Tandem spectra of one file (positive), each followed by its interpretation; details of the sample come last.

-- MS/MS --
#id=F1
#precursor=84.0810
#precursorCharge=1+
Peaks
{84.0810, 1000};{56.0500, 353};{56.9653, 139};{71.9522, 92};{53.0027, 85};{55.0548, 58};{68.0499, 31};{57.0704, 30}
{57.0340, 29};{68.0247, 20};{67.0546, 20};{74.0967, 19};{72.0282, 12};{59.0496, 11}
Ion formula C5H10N+; adduct and structure open. Observed at 0.1 min.
Structure candidates for C5H11NO [M+H-H2O]+, most likely first: N-Butylformamide, CCCCNC=O (0.09) | Pentanamide, CCCCC(N)=O (0.05) | N-Isobutylformamide, CC(C)CNC=O (0.03) | Diethylformamide, CCN(C=O)CC (0.03) | none of these (0.80)
Peaks: 84.0810: precursor | 68.0499: C4H6N+ | 67.0546: C5H7+ | 57.0704: C4H9+ | 56.0500: C3H6N+ | 55.0548: C4H7+

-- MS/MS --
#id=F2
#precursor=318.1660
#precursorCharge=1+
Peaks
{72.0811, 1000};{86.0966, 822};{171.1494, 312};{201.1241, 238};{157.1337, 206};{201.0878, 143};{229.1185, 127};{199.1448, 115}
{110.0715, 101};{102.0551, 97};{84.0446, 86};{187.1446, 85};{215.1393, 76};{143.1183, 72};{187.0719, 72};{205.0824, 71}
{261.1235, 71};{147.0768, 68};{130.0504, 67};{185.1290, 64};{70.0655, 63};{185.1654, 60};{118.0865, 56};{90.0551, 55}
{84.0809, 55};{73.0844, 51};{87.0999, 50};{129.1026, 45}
C13H24N3O6+; most likely C13H23N3O6 as [M+H]+. No structure assigned. Observed at 0.4 min.
Peaks: 229.1185: C10H17N2O4+ | 215.1393: C10H19N2O3+ | 205.0824: C7H13N2O5+ | 201.1241: C9H17N2O3+ | 201.0878: C8H13N2O4+ | 199.1448: C10H19N2O2+ | 187.1446: C9H19N2O2+ | 187.0719: C7H11N2O4+ | 185.1654: C10H21N2O+ | 185.1290: C9H17N2O2+ | 171.1494: C9H19N2O+ | 157.1337: C8H17N2O+ | 147.0768: C5H11N2O3+ | 143.1183: C7H15N2O+ | 130.0504: C5H8NO3+ | 129.1026: C6H13N2O+ | 118.0865: C5H12NO2+ | 110.0715: C5H8N3+ | 102.0551: C4H8NO2+ | 90.0551: C3H8NO2+ | 86.0966: C5H12N+ | 84.0809: C5H10N+ | 84.0446: C4H6NO+ | 72.0811: C4H10N+ | 70.0655: C4H8N+

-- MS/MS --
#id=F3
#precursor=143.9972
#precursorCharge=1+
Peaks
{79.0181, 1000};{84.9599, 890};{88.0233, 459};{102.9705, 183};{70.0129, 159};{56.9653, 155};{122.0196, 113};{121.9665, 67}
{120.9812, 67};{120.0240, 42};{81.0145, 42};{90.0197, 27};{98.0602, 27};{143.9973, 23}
No annotation. Observed at 0.1 min.

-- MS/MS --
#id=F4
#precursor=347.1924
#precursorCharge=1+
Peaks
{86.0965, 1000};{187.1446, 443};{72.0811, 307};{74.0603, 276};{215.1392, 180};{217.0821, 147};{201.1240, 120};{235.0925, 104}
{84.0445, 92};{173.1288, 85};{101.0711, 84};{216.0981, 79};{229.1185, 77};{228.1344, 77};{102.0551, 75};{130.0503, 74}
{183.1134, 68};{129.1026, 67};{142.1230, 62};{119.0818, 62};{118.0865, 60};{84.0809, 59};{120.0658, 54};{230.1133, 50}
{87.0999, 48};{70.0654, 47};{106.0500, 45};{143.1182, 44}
C14H27N4O6+; most likely C14H26N4O6 as [M+H]+. No structure assigned. Observed at 0.5 min.
Peaks: 235.0925: C8H15N2O6+ | 230.1133: C9H16N3O4+ | 229.1185: C10H17N2O4+ | 228.1344: C10H18N3O3+ | 217.0821: C8H13N2O5+ | 216.0981: C8H14N3O4+ | 215.1392: C10H19N2O3+ | 201.1240: C9H17N2O3+ | 187.1446: C9H19N2O2+ | 183.1134: C9H15N2O2+ | 173.1288: C8H17N2O2+ | 143.1182: C7H15N2O+ | 142.1230: C8H16NO+ | 130.0503: C5H8NO3+ | 129.1026: C6H13N2O+ | 120.0658: C4H10NO3+ | 119.0818: C4H11N2O2+ | 118.0865: C5H12NO2+ | 106.0500: C3H8NO3+ | 102.0551: C4H8NO2+ | 101.0711: C4H9N2O+ | 86.0965: C5H12N+ | 84.0809: C5H10N+ | 84.0445: C4H6NO+ | 74.0603: C3H8NO+ | 72.0811: C4H10N+ | 70.0654: C4H8N+

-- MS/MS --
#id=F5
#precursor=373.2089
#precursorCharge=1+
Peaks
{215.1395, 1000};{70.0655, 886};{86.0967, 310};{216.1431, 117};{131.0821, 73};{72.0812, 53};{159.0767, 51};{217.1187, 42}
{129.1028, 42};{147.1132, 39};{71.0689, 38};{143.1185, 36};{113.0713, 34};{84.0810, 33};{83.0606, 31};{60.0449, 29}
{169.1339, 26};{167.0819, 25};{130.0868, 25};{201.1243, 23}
C16H29N4O6+; most likely C16H28N4O6 as [M+H]+. No structure assigned. Likely class: Polypeptides. Observed at 0.6 min.
Structure candidates for C16H28N4O6 [M+H]+, most likely first: CC(NC(=O)C(N)CO)C(=O)N1CCCC1C(=O)NC(C(=O)O)C(C)C (in silico) (0.06) | CC(N)C(=O)NC(CO)C(=O)N1CCCC1C(=O)NC(C(=O)O)C(C)C (in silico) (0.06) | none of these (0.88)
Peaks: 217.1187: C9H17N2O4+ | 215.1395: C10H19N2O3+ | 159.0767: C6H11N2O3+ | 131.0821: C5H11N2O2+ | 129.1028: C6H13N2O+ | 86.0967: C5H12N+ | 72.0812: C4H10N+ | 70.0655: C4H8N+

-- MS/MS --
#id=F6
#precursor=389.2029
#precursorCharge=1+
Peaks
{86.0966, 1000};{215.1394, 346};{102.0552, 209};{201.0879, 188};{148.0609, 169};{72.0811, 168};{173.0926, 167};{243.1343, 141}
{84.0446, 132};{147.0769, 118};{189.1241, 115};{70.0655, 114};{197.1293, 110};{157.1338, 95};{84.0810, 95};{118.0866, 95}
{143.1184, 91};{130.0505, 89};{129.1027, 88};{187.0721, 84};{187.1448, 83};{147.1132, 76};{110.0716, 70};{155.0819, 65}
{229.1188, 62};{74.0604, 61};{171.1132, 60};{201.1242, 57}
C16H29N4O7+; most likely C16H28N4O7 as [M+H]+. No structure assigned. Likely class: Polypeptides. Observed at 0.6 min.
Peaks: 243.1343: C11H19N2O4+ | 229.1188: C10H17N2O4+ | 215.1394: C10H19N2O3+ | 201.1242: C9H17N2O3+ | 201.0879: C8H13N2O4+ | 197.1293: C10H17N2O2+ | 189.1241: C8H17N2O3+ | 187.1448: C9H19N2O2+ | 187.0721: C7H11N2O4+ | 173.0926: C7H13N2O3+ | 171.1132: C8H15N2O2+ | 157.1338: C8H17N2O+ | 155.0819: C7H11N2O2+ | 148.0609: C5H10NO4+ | 147.1132: C6H15N2O2+ | 147.0769: C5H11N2O3+ | 143.1184: C7H15N2O+ | 130.0505: C5H8NO3+ | 129.1027: C6H13N2O+ | 118.0866: C5H12NO2+ | 110.0716: C5H8N3+ | 102.0552: C4H8NO2+ | 86.0966: C5H12N+ | 84.0810: C5H10N+ | 84.0446: C4H6NO+ | 74.0604: C3H8NO+ | 72.0811: C4H10N+ | 70.0655: C4H8N+

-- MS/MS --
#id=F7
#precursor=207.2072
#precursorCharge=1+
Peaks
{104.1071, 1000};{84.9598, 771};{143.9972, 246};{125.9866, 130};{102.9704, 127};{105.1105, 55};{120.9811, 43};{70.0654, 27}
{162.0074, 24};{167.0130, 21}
Not annotated. Observed at 0.3 min.

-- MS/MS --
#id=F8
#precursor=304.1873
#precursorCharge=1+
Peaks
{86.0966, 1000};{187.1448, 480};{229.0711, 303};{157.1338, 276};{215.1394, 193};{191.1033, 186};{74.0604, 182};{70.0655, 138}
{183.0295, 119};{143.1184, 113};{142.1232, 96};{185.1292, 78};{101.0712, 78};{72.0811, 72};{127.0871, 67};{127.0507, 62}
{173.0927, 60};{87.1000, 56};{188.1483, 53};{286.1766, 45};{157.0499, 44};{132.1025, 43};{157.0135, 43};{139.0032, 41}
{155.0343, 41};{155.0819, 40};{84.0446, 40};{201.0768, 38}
C13H26N3O5+; most likely C13H25N3O5 as [M+H]+. No structure assigned. Likely class: Polypeptides. Observed at 0.6 min.
Structure candidates for C13H25N3O5 [M+H]+, most likely first: Ile-Ala-Thr, CCC(C)C(N)C(=O)NC(C)C(=O)NC(C(=O)O)C(C)O (0.23) | Leu-Ala-Thr, CC(C)CC(N)C(=O)NC(C)C(=O)NC(C(=O)O)C(C)O (0.06) | none of these (0.71)
Peaks: 286.1766: C13H24N3O4+ | 215.1394: C10H19N2O3+ | 191.1033: C7H15N2O4+ | 187.1448: C9H19N2O2+ | 185.1292: C9H17N2O2+ | 173.0927: C7H13N2O3+ | 157.1338: C8H17N2O+ | 157.0499: C7H9O4+ | 157.0135: C6H5O5+ | 155.0819: C7H11N2O2+ | 155.0343: C7H7O4+ | 143.1184: C7H15N2O+ | 142.1232: C8H16NO+ | 132.1025: C6H14NO2+ | 127.0871: C6H11N2O+ | 127.0507: C5H7N2O2+ | 101.0712: C4H9N2O+ | 86.0966: C5H12N+ | 84.0446: C4H6NO+ | 74.0604: C3H8NO+ | 72.0811: C4H10N+ | 70.0655: C4H8N+

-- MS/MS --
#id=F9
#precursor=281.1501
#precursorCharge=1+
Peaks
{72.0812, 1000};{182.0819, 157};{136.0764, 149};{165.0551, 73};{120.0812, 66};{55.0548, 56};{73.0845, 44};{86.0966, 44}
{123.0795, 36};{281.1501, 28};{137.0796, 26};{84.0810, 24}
Val-Tyr, C14H20N2O4, [M+H]+, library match (level 2). SMILES CC(C)C(N)C(=O)NC(Cc1ccc(O)cc1)C(=O)O. Compound class: Organic acids and derivatives / Carboxylic acids and derivatives. Observed at 0.6 min.
Peaks: 281.1501: precursor | 182.0819: C9H12NO3+ (*NC(Cc1ccc(O)cc1)C(=O)O) | 165.0551: C9H9O3+ (*C(Cc1ccc(O)cc1)C(=O)O) | 136.0764: C8H10NO+ tyrosine immonium | 72.0812: C4H10N+ valine immonium | 55.0548: C4H7+

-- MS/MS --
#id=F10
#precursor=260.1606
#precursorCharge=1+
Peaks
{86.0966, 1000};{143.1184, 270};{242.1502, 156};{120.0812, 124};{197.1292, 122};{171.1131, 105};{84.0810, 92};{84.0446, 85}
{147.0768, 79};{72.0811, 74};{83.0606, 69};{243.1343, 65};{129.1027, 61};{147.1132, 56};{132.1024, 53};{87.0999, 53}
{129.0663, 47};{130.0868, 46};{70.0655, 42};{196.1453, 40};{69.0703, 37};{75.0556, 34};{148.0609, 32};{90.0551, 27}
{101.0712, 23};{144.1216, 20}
Level 3: related to the [M+H]+ ion of Gly-Ile, CCC(C)C(NC(=O)CN)C(=O)O, with +C3H5NO (+71.0371 Da). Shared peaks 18, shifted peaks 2. That gives C11H21N3O4 ([M+H]+). Treat the relationship as a lead only. Observed at 0.5 min.
Peaks: 243.1343: C11H19N2O4+ | 242.1502: C11H20N3O3+ | 197.1292: C10H17N2O2+ | 171.1131: C8H15N2O2+ | 147.1132: C6H15N2O2+ | 143.1184: C7H15N2O+ | 132.1024: C6H14NO2+ | 130.0868: C6H12NO2+ | 129.1027: C6H13N2O+ | 120.0812: C8H10N+ | 86.0966: C5H12N+ | 84.0810: C5H10N+ | 84.0446: C4H6NO+ | 75.0556: C2H7N2O+ | 72.0811: C4H10N+ | 70.0655: C4H8N+ | 69.0703: C5H9+

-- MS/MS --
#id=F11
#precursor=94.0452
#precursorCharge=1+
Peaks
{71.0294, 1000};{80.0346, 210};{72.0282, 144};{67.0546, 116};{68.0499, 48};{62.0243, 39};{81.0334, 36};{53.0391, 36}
Unassigned. Observed at 0.2 min.

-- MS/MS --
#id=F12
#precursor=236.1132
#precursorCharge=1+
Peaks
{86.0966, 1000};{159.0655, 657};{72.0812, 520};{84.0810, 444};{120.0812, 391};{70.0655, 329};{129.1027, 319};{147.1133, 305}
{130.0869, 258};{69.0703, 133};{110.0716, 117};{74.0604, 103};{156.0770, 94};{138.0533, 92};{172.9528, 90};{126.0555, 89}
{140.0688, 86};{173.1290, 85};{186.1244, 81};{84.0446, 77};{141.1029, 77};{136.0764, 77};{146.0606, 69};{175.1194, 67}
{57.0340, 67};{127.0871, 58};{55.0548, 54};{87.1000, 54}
Ion formula C9H18NO6+; adduct and structure open. Observed at 0.6 min.
Peaks: 159.0655: C7H11O4+ | 69.0703: C5H9+ | 57.0340: C3H5O+ | 55.0548: C4H7+

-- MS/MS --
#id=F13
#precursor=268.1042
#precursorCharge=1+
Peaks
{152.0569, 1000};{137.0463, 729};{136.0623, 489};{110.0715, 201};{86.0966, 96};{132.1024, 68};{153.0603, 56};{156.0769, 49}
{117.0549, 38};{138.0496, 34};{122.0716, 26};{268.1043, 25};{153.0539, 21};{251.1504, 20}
C10H14N5O4+; most likely C10H13N5O4 as [M+H]+. No structure assigned. Likely class: Purine nucleosides. Observed at 0.4 min.
Structure candidates for C10H13N5O4 [M+H]+, most likely first: 2'-Deoxyguanosine, N=c1nc(O)c2ncn(C3CC(O)C(CO)O3)c2[nH]1 (0.14) | none of these (0.86)
Peaks: 268.1043: precursor | 156.0769: C6H10N3O2+ | 152.0569: C5H6N5O+ | 137.0463: C5H5N4O+ | 136.0623: C5H6N5+ | 110.0715: C5H8N3+

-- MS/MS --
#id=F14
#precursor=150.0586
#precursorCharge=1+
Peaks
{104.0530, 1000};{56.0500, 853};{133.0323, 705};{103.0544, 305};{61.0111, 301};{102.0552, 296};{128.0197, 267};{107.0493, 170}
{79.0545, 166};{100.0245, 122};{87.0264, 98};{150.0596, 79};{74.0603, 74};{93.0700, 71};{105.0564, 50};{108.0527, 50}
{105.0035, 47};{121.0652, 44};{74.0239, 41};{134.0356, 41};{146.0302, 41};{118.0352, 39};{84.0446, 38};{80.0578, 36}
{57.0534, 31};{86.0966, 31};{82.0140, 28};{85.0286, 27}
Formula C5H11NO2S, ion [M+H]+. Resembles Methionine (CSCCC(N)C(=O)O) but not peak for peak; possibly an isomer. Compound class: Carboxylic acids and derivatives. Observed at 0.5 min.
Peaks: 150.0596: precursor | 133.0323: C5H9O2S+ | 104.0530: C4H10NS+ | 102.0552: C4H8NO2+ | 87.0264: C4H7S+ | 85.0286: C4H5O2+ | 84.0446: C4H6NO+ | 74.0603: C3H8NO+ | 74.0239: C2H4NO2+ | 61.0111: C2H5S+ | 56.0500: C3H6N+

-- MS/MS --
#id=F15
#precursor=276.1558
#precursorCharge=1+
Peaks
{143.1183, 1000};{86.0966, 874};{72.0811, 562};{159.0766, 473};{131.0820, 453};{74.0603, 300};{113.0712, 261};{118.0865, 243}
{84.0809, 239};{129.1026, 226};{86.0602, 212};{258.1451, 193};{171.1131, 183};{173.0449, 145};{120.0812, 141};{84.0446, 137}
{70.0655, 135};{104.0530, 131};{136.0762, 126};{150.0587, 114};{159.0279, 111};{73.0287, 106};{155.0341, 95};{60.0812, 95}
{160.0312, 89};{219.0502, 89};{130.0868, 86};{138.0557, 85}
C11H22N3O5+; most likely C11H21N3O5 as [M+H]+. No structure assigned. Observed at 0.4 min.
Peaks: 258.1451: C11H20N3O4+ | 173.0449: C7H9O5+ | 171.1131: C8H15N2O2+ | 159.0766: C6H11N2O3+ | 159.0279: C4H5N3O4+• | 143.1183: C7H15N2O+ | 138.0557: C7H8NO2+ | 136.0762: C8H10NO+ | 131.0820: C5H11N2O2+ | 130.0868: C6H12NO2+ | 129.1026: C6H13N2O+ | 120.0812: C8H10N+ | 118.0865: C5H12NO2+ | 113.0712: C5H9N2O+ | 86.0966: C5H12N+ | 86.0602: C4H8NO+ | 84.0809: C5H10N+ | 84.0446: C4H6NO+ | 74.0603: C3H8NO+ | 73.0287: C3H5O2+ | 72.0811: C4H10N+ | 70.0655: C4H8N+ | 60.0812: C3H10N+

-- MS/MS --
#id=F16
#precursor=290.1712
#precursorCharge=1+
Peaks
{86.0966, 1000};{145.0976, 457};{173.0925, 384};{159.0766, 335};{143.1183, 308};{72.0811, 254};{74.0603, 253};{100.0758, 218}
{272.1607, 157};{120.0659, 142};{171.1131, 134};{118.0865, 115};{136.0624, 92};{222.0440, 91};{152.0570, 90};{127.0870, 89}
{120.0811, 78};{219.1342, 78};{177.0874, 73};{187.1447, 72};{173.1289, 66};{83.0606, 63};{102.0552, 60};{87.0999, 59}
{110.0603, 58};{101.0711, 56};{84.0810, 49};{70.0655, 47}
C12H24N3O5+; most likely C12H23N3O5 as [M+H]+. No structure assigned. Observed at 0.5 min.
Peaks: 272.1607: C12H22N3O4+ | 219.1342: C9H19N2O4+ | 187.1447: C9H19N2O2+ | 177.0874: C6H13N2O4+ | 173.1289: C8H17N2O2+ | 173.0925: C7H13N2O3+ | 171.1131: C8H15N2O2+ | 159.0766: C6H11N2O3+ | 145.0976: C6H13N2O2+ | 143.1183: C7H15N2O+ | 127.0870: C6H11N2O+ | 120.0811: C8H10N+ | 120.0659: C4H10NO3+ | 118.0865: C5H12NO2+ | 110.0603: C6H8NO+ | 102.0552: C4H8NO2+ | 101.0711: C4H9N2O+ | 100.0758: C5H10NO+ | 86.0966: C5H12N+ | 84.0810: C5H10N+ | 83.0606: C4H7N2+ | 74.0603: C3H8NO+ | 72.0811: C4H10N+ | 70.0655: C4H8N+

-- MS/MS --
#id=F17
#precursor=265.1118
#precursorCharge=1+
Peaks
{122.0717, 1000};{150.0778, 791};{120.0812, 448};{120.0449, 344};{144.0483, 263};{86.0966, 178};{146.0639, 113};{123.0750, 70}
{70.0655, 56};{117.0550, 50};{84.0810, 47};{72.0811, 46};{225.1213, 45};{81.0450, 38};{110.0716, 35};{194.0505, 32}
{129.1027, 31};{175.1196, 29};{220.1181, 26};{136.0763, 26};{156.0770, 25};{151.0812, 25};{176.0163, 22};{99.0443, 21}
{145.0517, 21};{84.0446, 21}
Ion formula C12H17N4OS+; adduct and structure open. Likely class: Diazines. Observed at 0.6 min.
Peaks: 146.0639: C6H12NOS+ | 144.0483: C6H10NOS+ | 122.0717: C6H8N3+ | 120.0812: C8H10N+ | 120.0449: C7H6NO+ | 86.0966: C5H12N+ | 84.0810: C5H10N+ | 72.0811: C4H10N+ | 70.0655: C4H8N+

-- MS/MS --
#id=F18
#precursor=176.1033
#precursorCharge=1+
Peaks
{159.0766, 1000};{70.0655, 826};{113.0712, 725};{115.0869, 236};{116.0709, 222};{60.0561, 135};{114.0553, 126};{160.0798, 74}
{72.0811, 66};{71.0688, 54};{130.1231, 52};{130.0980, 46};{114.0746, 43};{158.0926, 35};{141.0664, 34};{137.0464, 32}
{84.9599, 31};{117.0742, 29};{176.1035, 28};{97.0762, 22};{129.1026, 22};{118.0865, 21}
[M+H]+, C6H13N3O3, N=C(O)NCCCC(N)C(=O)O, Citrulline [level 2] A positional isomer or stereoisomer could give the same spectrum. Compound class: Organic acids and derivatives > Carboxylic acids and derivatives. Observed at 0.4 min.
Peaks: 176.1035: precursor | 159.0766: C6H11N2O3+ | 141.0664: C6H9N2O2+ | 130.0980: C5H12N3O+ | 116.0709: C5H10NO2+ (*CCCC(N)C(=O)O) | 115.0869: C5H11N2O+ | 114.0553: C5H8NO2+ | 113.0712: C5H9N2O+ | 97.0762: C5H9N2+ | 70.0655: C4H8N+

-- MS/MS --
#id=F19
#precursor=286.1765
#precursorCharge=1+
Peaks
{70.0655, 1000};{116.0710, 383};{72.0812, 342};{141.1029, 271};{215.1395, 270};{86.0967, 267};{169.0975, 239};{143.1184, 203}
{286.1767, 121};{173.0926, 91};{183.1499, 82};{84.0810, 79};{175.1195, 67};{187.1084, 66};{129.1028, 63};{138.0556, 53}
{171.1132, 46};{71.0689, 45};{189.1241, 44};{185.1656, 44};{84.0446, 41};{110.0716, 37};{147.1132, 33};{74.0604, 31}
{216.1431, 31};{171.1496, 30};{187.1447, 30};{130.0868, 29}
C13H24N3O4+; most likely C13H23N3O4 as [M+H]+. No structure assigned. Likely class: Carboxylic acids and derivatives. Observed at 0.6 min.
Structure candidates for C13H23N3O4 [M+H]+, most likely first: Ala-Val-Pro, CC(N)C(=O)NC(C(=O)N1CCCC1C(=O)O)C(C)C (0.30) | none of these (0.70)
Peaks: 286.1767: precursor | 215.1395: C10H19N2O3+ | 189.1241: C8H17N2O3+ | 187.1084: C8H15N2O3+ | 185.1656: C10H21N2O+ | 183.1499: C10H19N2O+ | 173.0926: C7H13N2O3+ | 171.1132: C8H15N2O2+ | 169.0975: C8H13N2O2+ | 143.1184: C7H15N2O+ | 141.1029: C7H13N2O+ | 138.0556: C7H8NO2+ | 129.1028: C6H13N2O+ | 116.0710: C5H10NO2+ | 86.0967: C5H12N+ | 84.0810: C5H10N+ | 84.0446: C4H6NO+ | 72.0812: C4H10N+ | 70.0655: C4H8N+

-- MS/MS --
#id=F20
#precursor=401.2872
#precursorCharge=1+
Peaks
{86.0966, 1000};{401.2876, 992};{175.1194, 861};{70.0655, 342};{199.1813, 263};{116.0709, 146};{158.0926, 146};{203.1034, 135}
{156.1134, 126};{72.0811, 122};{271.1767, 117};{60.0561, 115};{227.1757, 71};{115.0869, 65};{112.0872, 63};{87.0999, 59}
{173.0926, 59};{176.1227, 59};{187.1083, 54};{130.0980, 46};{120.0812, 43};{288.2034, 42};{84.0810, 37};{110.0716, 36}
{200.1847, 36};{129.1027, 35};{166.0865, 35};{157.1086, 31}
[M+H]+ of C18H36N6O4: isoleucylleucylarginine, CCC(C)C(N)C(=O)NC(CC(C)C)C(=O)NC(CCCN=C(N)N)C(=O)O, or an isomer much like it. Likely class: Polypeptides. Observed at 0.5 min.
Structure candidates for C18H36N6O4 [M+H]+, most likely first: leucylleucylarginine, CC(C)CC(N)C(=O)NC(CC(C)C)C(=O)NC(CCCN=C(N)N)C(=O)O (0.30) | isoleucylleucylarginine, CCC(C)C(N)C(=O)NC(CC(C)C)C(=O)NC(CCCN=C(N)N)C(=O)O (0.04) | leucylisoleucylarginine, CCC(C)C(NC(=O)C(N)CC(C)C)C(=O)NC(CCCN=C(N)N)C(=O)O (0.03) | none of these (0.63)
Peaks: 401.2876: precursor | 288.2034: C12H26N5O3+ | 271.1767: C12H23N4O3+ | 227.1757: C12H23N2O2+ | 203.1034: C8H15N2O4+ | 199.1813: C11H23N2O+ | 187.1083: C8H15N2O3+ | 175.1194: C6H15N4O2+ | 173.0926: C7H13N2O3+ | 158.0926: C6H12N3O2+ | 156.1134: C7H14N3O+ | 130.0980: C5H12N3O+ | 120.0812: C8H10N+ | 116.0709: C5H10NO2+ | 115.0869: C5H11N2O+ | 112.0872: C5H10N3+ | 86.0966: C5H12N+ | 72.0811: C4H10N+ | 70.0655: C4H8N+

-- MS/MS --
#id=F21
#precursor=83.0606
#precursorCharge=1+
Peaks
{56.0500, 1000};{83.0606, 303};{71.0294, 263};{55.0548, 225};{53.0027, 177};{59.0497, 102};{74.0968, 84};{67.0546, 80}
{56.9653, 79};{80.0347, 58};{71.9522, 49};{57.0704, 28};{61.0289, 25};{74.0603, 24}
C4H7N2+; most likely C4H6N2 as [M+H]+. No structure assigned. Observed at 0.1 min.
Structure candidates for C4H6N2 [M+H]+, most likely first: Fomepizole, Cc1cn[nH]c1 (0.32) | 4-methylimidazole, Cc1cnc[nH]1 (0.06) | none of these (0.62)
Peaks: 83.0606: precursor | 56.0500: C3H6N+

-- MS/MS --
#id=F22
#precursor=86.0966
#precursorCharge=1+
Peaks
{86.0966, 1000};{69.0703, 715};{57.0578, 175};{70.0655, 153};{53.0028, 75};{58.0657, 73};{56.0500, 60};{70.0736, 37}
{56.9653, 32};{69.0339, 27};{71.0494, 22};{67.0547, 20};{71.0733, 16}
Ion formula C5H12N+; adduct and structure open. Possibly formed in the source. Observed at 0.5 min.
Peaks: 86.0966: precursor | 70.0655: C4H8N+ | 69.0703: C5H9+ | 58.0657: C3H8N+ | 56.0500: C3H6N+

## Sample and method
Source: Mus musculus
MS platform: Q-Exactive
Study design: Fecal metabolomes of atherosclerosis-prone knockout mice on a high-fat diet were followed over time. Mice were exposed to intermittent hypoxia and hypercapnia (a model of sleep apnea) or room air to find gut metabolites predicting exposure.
Sample: material: feces
Study: assorted dataset
Tags: hypoxia atherosclerosis sleep apnea
